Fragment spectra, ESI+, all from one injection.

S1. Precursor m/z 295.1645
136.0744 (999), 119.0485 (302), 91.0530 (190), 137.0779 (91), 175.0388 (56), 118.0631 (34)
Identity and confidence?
H-Tyr-Leu-OH, CC(C)CC(NC(=O)C(N)Cc1ccc(O)cc1)C(=O)O or a close isomer (C15H22N2O4, [M+H]+). Likely class: Carboxylic acids and derivatives. (p = 0.95). Eluted at 1.7 min.
Ranked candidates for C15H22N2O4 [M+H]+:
- 0.41 H-Tyr-Leu-OH, CC(C)CC(NC(=O)C(N)Cc1ccc(O)cc1)C(=O)O
- 0.09 H-Tyr-Ile-OH, CCC(C)C(NC(=O)C(N)Cc1ccc(O)cc1)C(=O)O
- 0.50 something else
Peak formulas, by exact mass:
- 91.0530: C7H7+
- 119.0485: C8H7O+ loss of C7H16N2O3
- 136.0744: C8H10NO+ loss of C7H13NO3

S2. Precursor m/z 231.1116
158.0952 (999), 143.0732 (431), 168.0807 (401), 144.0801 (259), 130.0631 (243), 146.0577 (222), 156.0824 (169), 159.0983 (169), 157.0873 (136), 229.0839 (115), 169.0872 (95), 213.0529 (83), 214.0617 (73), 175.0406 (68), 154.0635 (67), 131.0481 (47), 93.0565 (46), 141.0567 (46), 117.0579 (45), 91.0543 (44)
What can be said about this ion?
Tentative: Tetrahydroharman-3-carboxylic acid (C13H14N2O2, [M+H]+), [nH]1c2c(c3ccccc13)CC(C(=O)O)NC2C, or a close isomer. (Alkaloids and derivatives / Harmala alkaloids). Eluted at 2.2 min.
Peak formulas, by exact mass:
- 144.0801: C10H10N+ loss of C3H5NO2
- 154.0635: C11H8N+ loss of C2H7NO2
- 158.0952: C11H12N+ loss of C2H3NO2
- 168.0807: C12H10N+ loss of CH5NO2

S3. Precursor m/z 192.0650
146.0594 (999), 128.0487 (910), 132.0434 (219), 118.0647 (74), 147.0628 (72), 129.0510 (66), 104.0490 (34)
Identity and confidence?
[M+H]+ of (2-oxo-2,3-dihydro-1H-indol-3-yl)acetic acid (C10H9NO3); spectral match. O=C(O)CC1C(O)=Nc2ccccc21. Class: Organoheterocyclic compounds > Indoles and derivatives. Eluted at 2.4 min.
Peak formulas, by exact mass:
- 104.0490: C7H6N+ loss of C3H4O3
- 118.0647: C8H8N+ loss of C2H2O3
- 128.0487: C9H6N+ loss of CH2O2 + H2O
- 132.0434: C8H6NO+ (*C1C(O)=Nc2ccccc21)
- 146.0594: C9H8NO+ loss of CH2O2

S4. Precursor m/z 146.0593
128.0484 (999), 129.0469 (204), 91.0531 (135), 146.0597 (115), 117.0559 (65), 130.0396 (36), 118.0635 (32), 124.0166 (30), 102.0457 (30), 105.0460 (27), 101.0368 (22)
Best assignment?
The ion is C9H8NO+. Likely class: Isoquinolines and derivatives. (p = 1.00) Possibly an in-source product of S3. Eluted at 2.4 min.
Peak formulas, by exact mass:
- 91.0531: C7H7+ loss of C2HNO
- 128.0484: C9H6N+ loss of H2O
- 146.0597: precursor

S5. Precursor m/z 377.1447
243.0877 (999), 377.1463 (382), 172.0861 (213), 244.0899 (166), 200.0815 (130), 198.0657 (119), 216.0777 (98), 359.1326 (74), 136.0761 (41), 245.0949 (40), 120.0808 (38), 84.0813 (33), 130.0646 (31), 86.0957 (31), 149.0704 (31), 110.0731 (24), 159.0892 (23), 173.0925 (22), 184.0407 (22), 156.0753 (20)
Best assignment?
Best structure, with high confidence: Riboflavin, Cc1cc2nc3c(=O)[nH]c(=O)nc-3n(CC(O)C(O)C(O)CO)c2cc1C (C17H20N4O6, [M+H]+). Likely class: Pteridines and derivatives. (p = 0.92). Eluted at 2.8 min.
Ranked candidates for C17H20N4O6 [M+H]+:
- 0.92 Riboflavin, Cc1cc2nc3c(=O)[nH]c(=O)nc-3n(CC(O)C(O)C(O)CO)c2cc1C
- 0.08 something else
Peak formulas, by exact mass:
- 136.0761: C8H10NO+
- 172.0861: C10H10N3+
- 198.0657: C11H8N3O+ loss of C6H13NO5
- 200.0815: C11H10N3O+ loss of C6H11NO5
- 359.1326: C17H19N4O5+ loss of H2O
- 377.1463: precursor

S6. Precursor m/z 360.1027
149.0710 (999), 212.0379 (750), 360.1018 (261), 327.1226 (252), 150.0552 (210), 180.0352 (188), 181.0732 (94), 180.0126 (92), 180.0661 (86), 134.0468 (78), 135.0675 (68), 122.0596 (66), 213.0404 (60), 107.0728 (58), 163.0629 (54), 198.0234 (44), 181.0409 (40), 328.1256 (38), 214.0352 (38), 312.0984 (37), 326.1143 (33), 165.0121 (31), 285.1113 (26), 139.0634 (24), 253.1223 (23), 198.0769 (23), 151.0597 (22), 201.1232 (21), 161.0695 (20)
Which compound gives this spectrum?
C17H17N3O4S, seen as [M+H]+. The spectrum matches Omeprazole sulfide 5-carboxylic acid, COc1ccc2[nH]c(SCc3ncc(C(=O)O)c(OC)c3C)nc2c1 (MSI level 2). Eluted at 3.1 min.
Peak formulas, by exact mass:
- 122.0596: C7H8NO+
- 149.0710: C8H9N2O+ (*c1nc2cc(OC)ccc2[nH]1)
- 150.0552: C8H8NO2+
- 161.0695: C9H9N2O+ loss of C8H9NO3S
- 165.0121: C7H5N2OS+ loss of C10H13NO3
- 180.0661: C9H10NO3+ (*Cc1ncc(C(=O)O)c(OC)c1C)
- 212.0379: C9H10NO3S+ (*SCc1ncc(C(=O)O)c(OC)c1C)
- 312.0984: C16H14N3O4+ loss of CH4S
- 326.1143: C17H16N3O4+ loss of H2S
- 360.1018: precursor

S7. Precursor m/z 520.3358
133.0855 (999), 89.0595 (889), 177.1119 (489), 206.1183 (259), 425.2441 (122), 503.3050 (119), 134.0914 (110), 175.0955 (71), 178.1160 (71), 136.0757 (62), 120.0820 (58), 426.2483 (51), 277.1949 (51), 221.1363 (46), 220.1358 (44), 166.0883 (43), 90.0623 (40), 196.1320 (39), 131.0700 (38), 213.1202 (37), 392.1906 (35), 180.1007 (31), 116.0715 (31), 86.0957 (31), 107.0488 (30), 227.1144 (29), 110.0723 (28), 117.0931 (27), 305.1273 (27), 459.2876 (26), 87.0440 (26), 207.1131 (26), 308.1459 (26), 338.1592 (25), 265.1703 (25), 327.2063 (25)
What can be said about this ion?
The ion is C22H50NO12+. Likely class: Organooxygen compounds. (p = 0.97). Eluted at 3.2 min.
Peak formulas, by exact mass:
- 89.0595: C4H9O2+
- 133.0855: C6H13O3+
- 175.0955: C8H15O4+
- 177.1119: C8H17O4+
- 206.1183: C12H16NO2+
- 221.1363: C10H21O5+
- 277.1949: C21H25+
- 503.3050: C22H47O12+ loss of NH3

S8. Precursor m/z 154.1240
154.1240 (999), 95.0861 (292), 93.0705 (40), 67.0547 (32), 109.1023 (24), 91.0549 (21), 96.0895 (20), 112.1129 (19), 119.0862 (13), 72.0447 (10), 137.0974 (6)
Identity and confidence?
C9H15NO, seen as [M+H]+. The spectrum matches Gabapentin-lactam, O=C1CC2(CCCCC2)CN1 (MSI level 2). Eluted at 3.5 min.
Peak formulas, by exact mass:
- 67.0547: C5H7+ loss of C4H9NO
- 72.0447: C3H6NO+ loss of C6H10
- 91.0549: C7H7+ loss of C2H9NO
- 93.0705: C7H9+ loss of C2H7NO
- 95.0861: C7H11+ loss of C2H5NO
- 109.1023: C8H13+ loss of CH3NO
- 112.1129: C7H14N+ loss of C2H2O
- 119.0862: C9H11+ loss of H2O + NH3

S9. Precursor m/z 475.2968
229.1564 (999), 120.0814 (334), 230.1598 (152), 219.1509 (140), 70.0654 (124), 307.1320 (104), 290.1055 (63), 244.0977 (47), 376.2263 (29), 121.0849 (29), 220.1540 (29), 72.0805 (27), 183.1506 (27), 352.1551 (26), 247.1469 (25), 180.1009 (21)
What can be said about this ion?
Ion C25H39N4O5+, likely [M+H]+ of C25H38N4O5; structure open. (p = 0.98). Eluted at 3.6 min.
Ranked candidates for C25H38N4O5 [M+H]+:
- 0.12 CCC(C)C(NC(=O)C1CCCN1C(=O)C(Cc1ccccc1)NC(=O)C(N)C(C)C)C(=O)O (in silico)
- 0.05 CC(C)CC(NC(=O)C1CCCN1C(=O)C(Cc1ccccc1)NC(=O)C(N)C(C)C)C(=O)O (in silico)
- 0.83 something else
Peak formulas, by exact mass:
- 70.0654: C4H8N+
- 120.0814: C8H10N+
- 244.0977: C14H14NO3+

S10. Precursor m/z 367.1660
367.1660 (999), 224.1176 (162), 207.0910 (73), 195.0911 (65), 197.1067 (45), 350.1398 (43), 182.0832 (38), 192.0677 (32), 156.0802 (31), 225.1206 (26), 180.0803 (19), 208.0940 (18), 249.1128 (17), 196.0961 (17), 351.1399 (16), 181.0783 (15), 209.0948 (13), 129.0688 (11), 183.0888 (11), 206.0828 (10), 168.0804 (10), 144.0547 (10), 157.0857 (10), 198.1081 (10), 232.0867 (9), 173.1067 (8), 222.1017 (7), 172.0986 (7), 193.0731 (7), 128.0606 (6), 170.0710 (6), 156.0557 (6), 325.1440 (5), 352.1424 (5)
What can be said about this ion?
C22H18N6, [M+H]+: Rilpivirine or an isomer (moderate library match). n1c(Nc2c(C)cc(C=CC#N)cc2C)ccnc1Nc1ccc(C#N)cc1. (Benzenoids > Benzene and substituted derivatives). Eluted at 4.4 min.
Peak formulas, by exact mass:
- 129.0688: C10H9+
- 144.0547: C8H6N3+
- 156.0557: C9H6N3+
- 156.0802: C11H10N+
- 168.0804: C12H10N+ loss of C10H9N5
- 170.0710: C10H8N3+ loss of C12H11N3
- 173.1067: C11H13N2+ loss of C11H6N4
- 180.0803: C13H10N+ loss of C9H9N5
- 195.0911: C13H11N2+ loss of C9H8N4
- 197.1067: C13H13N2+ loss of C9H6N4
- 207.0910: C14H11N2+ loss of C8H8N4
- 222.1017: C14H12N3+ loss of C8H7N3
- 224.1176: C14H14N3+ loss of C8H5N3
- 232.0867: C15H10N3+ loss of C7H9N3
- 249.1128: C15H13N4+ loss of C7H6N2
- 350.1398: C22H16N5+ loss of NH3
- 367.1660: precursor

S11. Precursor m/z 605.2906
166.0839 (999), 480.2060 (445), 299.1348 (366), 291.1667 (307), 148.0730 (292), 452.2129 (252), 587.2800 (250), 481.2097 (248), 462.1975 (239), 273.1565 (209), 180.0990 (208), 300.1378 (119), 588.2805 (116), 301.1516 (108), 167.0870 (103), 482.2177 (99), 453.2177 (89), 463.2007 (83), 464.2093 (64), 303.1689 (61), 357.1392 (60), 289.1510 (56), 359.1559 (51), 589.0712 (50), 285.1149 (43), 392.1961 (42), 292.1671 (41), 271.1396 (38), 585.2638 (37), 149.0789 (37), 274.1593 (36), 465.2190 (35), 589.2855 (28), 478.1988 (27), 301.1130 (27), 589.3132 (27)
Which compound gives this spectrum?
Ion C33H41N4O7+, likely [M+H]+ of C33H40N4O7; structure open. Likely class: Tetrapyrroles and derivatives. (p = 0.96). Eluted at 4.7 min.
Peak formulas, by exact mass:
- 285.1149: C18H13N4+
- 299.1348: C12H19N4O5+
- 303.1689: C17H23N2O3+
- 357.1392: C14H21N4O7+
- 452.2129: C25H30N3O5+ loss of C8H11NO2
- 462.1975: C26H28N3O5+ loss of C7H13NO2
- 482.2177: C27H32NO7+ loss of C6H9N3
- 587.2800: C33H39N4O6+ loss of H2O

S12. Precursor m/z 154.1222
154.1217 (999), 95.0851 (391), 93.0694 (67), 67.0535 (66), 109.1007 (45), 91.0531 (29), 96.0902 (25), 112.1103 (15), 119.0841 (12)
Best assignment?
Level 2: Gabapentin-lactam | C9H15NO | [M+H]+ | O=C1CC2(CCCCC2)CN1. Eluted at 5.1 min.
Peak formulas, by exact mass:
- 67.0535: C5H7+ loss of C4H9NO
- 91.0531: C7H7+ loss of C2H9NO
- 93.0694: C7H9+ loss of C2H7NO
- 95.0851: C7H11+ loss of C2H5NO
- 109.1007: C8H13+ loss of CH3NO
- 112.1103: C7H14N+ loss of C2H2O
- 119.0841: C9H11+ loss of H2O + NH3
- 154.1217: precursor

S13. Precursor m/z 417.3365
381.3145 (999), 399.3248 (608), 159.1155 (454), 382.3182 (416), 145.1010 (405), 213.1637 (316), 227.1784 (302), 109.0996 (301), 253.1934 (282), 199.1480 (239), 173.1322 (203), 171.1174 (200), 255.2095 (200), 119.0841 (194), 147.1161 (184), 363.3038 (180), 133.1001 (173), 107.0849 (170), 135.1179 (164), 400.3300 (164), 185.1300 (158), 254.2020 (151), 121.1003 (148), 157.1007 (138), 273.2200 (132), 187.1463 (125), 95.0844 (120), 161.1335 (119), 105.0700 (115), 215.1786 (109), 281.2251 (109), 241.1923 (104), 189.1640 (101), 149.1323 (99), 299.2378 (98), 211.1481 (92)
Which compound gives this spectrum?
Ion C27H45O3+, likely [M+H-2H2O]+ of C27H48O5; structure open. Likely class: Steroids and steroid derivatives. (p = 0.86). Eluted at 5.3 min.
Ranked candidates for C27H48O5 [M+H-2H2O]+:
- 0.06 CC(CO)CC(O)CC(C)C1CCC2C3C(O)CC4CC(O)CCC4(C)C3CC(O)C12C
- 0.05 Latimerol, CC(CCCC(CO)CO)C1CCC2C3C(O)CC4CC(O)CCC4(C)C3CC(O)C12C
- 0.04 5beta-Bufol, CC(CCCC(C)(O)CO)C1CCC2C3C(O)CC4CC(O)CCC4(C)C3CC(O)C12C
- 0.85 something else
Peak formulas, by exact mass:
- 95.0844: C7H11+
- 105.0700: C8H9+
- 107.0849: C8H11+
- 109.0996: C8H13+
- 119.0841: C9H11+
- 121.1003: C9H13+
- 133.1001: C10H13+
- 135.1179: C10H15+
- 145.1010: C11H13+
- 147.1161: C11H15+
- 149.1323: C11H17+
- 157.1007: C12H13+
- 159.1155: C12H15+
- 171.1174: C13H15+
- 173.1322: C13H17+
- 187.1463: C14H19+
- 189.1640: C14H21+
- 199.1480: C15H19+
- 211.1481: C16H19+
- 213.1637: C16H21+
- 215.1786: C16H23+
- 227.1784: C17H23+ loss of C10H22O3
- 241.1923: C18H25+ loss of C9H20O3
- 255.2095: C19H27+ loss of C8H18O3
- 273.2200: C19H29O+ loss of C8H16O2
- 299.2378: C21H31O+ loss of C6H14O2
- 363.3038: C27H39+ loss of 3 H2O
- 381.3145: C27H41O+ loss of 2 H2O
- 399.3248: C27H43O2+ loss of H2O

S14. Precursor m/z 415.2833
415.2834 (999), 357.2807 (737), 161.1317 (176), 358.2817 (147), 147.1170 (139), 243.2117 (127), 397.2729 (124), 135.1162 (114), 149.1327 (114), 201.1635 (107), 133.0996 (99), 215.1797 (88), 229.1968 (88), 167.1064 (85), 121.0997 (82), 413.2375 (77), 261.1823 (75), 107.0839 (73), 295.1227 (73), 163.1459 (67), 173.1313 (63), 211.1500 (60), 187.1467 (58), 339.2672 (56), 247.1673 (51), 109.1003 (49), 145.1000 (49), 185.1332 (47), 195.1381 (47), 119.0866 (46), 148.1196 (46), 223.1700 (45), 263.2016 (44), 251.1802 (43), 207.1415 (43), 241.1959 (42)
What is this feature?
Tentative: ChenoDeoxyCholic acid (C24H40O4, [M+Na]+), CC(CCC(=O)O)C1CCC2C3C(O)CC4CC(O)CCC4(C)C3CCC12C, or a close isomer. Alternative with the same formula: Isodeoxycholic acid (CC(CCC(=O)O)C1CCC2C3C(O)CC4CCCCC4(C)C3CC(O)C12C). Class: Lipids and lipid-like molecules / Steroids and steroid derivatives. Eluted at 5.5 min.
Peak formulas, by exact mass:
- 109.1003: C8H13+
- 119.0866: C9H11+
- 135.1162: C10H15+
- 145.1000: C11H13+
- 147.1170: C11H15+
- 149.1327: C11H17+
- 161.1317: C12H17+
- 167.1064: C10H15O2+
- 173.1313: C13H17+
- 195.1381: C12H19O2+
- 201.1635: C15H21+
- 215.1797: C16H23+
- 223.1700: C14H23O2+ loss of C10H17NaO2
- 243.2117: C18H27+ loss of C6H13NaO4
- 357.2807: C24H37O2+ loss of H3NaO2
- 397.2729: C24H38NaO3+ loss of H2O
- 415.2834: precursor

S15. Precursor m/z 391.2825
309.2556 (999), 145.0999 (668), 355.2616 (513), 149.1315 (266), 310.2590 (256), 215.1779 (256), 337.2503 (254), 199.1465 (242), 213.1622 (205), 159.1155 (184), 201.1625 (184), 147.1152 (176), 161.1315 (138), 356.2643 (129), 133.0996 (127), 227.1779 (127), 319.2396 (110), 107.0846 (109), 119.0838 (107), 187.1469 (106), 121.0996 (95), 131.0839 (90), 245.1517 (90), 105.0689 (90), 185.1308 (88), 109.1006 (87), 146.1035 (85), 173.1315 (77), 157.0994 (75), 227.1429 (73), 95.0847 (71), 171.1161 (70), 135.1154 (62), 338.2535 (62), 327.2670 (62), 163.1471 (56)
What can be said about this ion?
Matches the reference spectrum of 12-Ketolithocholic acid. Formula C24H38O4, ion [M+H]+, structure CC(CCC(=O)O)C1CCC2C3CCC4CC(O)CCC4(C)C3CC(=O)C12C. Class: Lipids and lipid-like molecules > Steroids and steroid derivatives. Eluted at 5.6 min.
Peak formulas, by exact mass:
- 95.0847: C7H11+
- 105.0689: C8H9+
- 107.0846: C8H11+
- 109.1006: C8H13+
- 119.0838: C9H11+
- 121.0996: C9H13+
- 131.0839: C10H11+
- 133.0996: C10H13+
- 135.1154: C10H15+
- 145.0999: C11H13+
- 147.1152: C11H15+
- 149.1315: C11H17+
- 157.0994: C12H13+
- 159.1155: C12H15+
- 161.1315: C12H17+
- 163.1471: C12H19+
- 171.1161: C13H15+
- 173.1315: C13H17+
- 185.1308: C14H17+
- 187.1469: C14H19+
- 199.1465: C15H19+ loss of C9H20O4
- 201.1625: C15H21+ loss of C9H18O4
- 213.1622: C16H21+ loss of C8H18O4
- 215.1779: C16H23+ loss of C8H16O4
- 227.1779: C17H23+ loss of C7H16O4
- 245.1517: C16H21O2+ loss of C8H18O2
- 309.2556: C23H33+ loss of CH6O4
- 319.2396: C24H31+ loss of H8O4
- 327.2670: C23H35O+ loss of CH2O2 + H2O
- 337.2503: C24H33O+ loss of 3 H2O
- 355.2616: C24H35O2+ loss of 2 H2O

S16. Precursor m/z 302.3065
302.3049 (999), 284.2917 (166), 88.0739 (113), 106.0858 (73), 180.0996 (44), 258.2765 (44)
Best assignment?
The ion is C18H40NO2+. (p = 1.00). Eluted at 5.8 min.
Peak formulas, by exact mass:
- 258.2765: C16H36NO+ loss of C2H4O
- 284.2917: C18H38NO+ loss of H2O
- 302.3049: precursor

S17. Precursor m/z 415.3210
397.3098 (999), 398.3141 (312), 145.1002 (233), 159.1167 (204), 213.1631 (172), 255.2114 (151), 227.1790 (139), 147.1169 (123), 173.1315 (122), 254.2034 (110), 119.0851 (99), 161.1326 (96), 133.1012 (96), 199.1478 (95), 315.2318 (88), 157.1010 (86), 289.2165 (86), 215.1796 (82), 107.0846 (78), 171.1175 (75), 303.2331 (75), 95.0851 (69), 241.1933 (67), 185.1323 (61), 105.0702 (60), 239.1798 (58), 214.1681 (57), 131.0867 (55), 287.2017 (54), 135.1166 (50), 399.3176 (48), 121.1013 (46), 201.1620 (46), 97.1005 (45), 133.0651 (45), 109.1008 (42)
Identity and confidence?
[M+H-2H2O]+, C27H46O5, C(CC(C)C(=O)O)CC(C)C1CCC2C3C(O)CC4CC(O)CCC4(C)C3CC(O)C12C, trihydroxycholestanoic acid [level 2]. Class: Lipids and lipid-like molecules / Steroids and steroid derivatives. Eluted at 6.0 min.
Peak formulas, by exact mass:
- 95.0851: C7H11+
- 105.0702: C8H9+
- 107.0846: C8H11+
- 109.1008: C8H13+
- 119.0851: C9H11+
- 121.1013: C9H13+
- 133.1012: C10H13+
- 135.1166: C10H15+
- 145.1002: C11H13+
- 147.1169: C11H15+
- 157.1010: C12H13+
- 159.1167: C12H15+
- 161.1326: C12H17+
- 171.1175: C13H15+
- 173.1315: C13H17+
- 185.1323: C14H17+
- 199.1478: C15H19+
- 201.1620: C15H21+
- 213.1631: C16H21+
- 215.1796: C16H23+
- 227.1790: C17H23+ loss of C10H20O3
- 239.1798: C18H23+ loss of C9H20O3
- 241.1933: C18H25+ loss of C9H18O3
- 255.2114: C19H27+ loss of C8H16O3
- 287.2017: C19H27O2+ loss of C8H16O
- 289.2165: C19H29O2+ loss of C8H14O
- 303.2331: C20H31O2+ loss of C7H12O
- 315.2318: C21H31O2+ loss of C6H12O
- 397.3098: C27H41O2+ loss of H2O

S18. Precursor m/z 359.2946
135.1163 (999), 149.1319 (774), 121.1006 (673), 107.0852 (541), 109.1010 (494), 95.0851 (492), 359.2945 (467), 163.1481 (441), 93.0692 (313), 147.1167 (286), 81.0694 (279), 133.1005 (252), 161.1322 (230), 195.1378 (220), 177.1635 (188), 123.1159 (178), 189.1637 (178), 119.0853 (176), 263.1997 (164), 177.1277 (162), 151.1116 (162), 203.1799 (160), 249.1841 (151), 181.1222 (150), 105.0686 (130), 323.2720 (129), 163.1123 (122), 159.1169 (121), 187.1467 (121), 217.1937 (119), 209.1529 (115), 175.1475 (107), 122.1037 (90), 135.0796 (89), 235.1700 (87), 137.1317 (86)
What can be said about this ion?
The ion is C24H39O2+. Likely class: Steroids and steroid derivatives. (p = 1.00). Eluted at 6.8 min.
Peak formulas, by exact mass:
- 81.0694: C6H9+
- 93.0692: C7H9+
- 95.0851: C7H11+
- 105.0686: C8H9+
- 107.0852: C8H11+
- 109.1010: C8H13+
- 119.0853: C9H11+
- 121.1006: C9H13+
- 123.1159: C9H15+
- 133.1005: C10H13+
- 135.0796: C9H11O+
- 135.1163: C10H15+
- 137.1317: C10H17+
- 147.1167: C11H15+
- 149.1319: C11H17+
- 151.1116: C10H15O+
- 159.1169: C12H15+
- 161.1322: C12H17+ loss of C12H22O2
- 163.1123: C11H15O+ loss of C13H24O
- 163.1481: C12H19+ loss of C12H20O2
- 175.1475: C13H19+ loss of C11H20O2
- 177.1277: C12H17O+ loss of C12H22O
- 177.1635: C13H21+ loss of C11H18O2
- 181.1222: C11H17O2+ loss of C13H22
- 187.1467: C14H19+ loss of C10H20O2
- 189.1637: C14H21+ loss of C10H18O2
- 195.1378: C12H19O2+ loss of C12H20
- 203.1799: C15H23+ loss of C9H16O2
- 209.1529: C13H21O2+ loss of C11H18
- 217.1937: C16H25+ loss of C8H14O2
- 235.1700: C15H23O2+ loss of C9H16
- 249.1841: C16H25O2+ loss of C8H14
- 263.1997: C17H27O2+ loss of C7H12
- 323.2720: C24H35+ loss of 2 H2O
- 359.2945: precursor

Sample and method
Species: Homo sapiens
Acquired on: maXis
Preparation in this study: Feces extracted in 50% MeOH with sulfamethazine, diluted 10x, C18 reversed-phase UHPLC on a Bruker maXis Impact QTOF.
Material: feces
Treatment: no buffer
Clinical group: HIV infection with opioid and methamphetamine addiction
Method: C18 RP-UHPLC, Bruker maXis Impact
Extract: 50% methanol
Dataset: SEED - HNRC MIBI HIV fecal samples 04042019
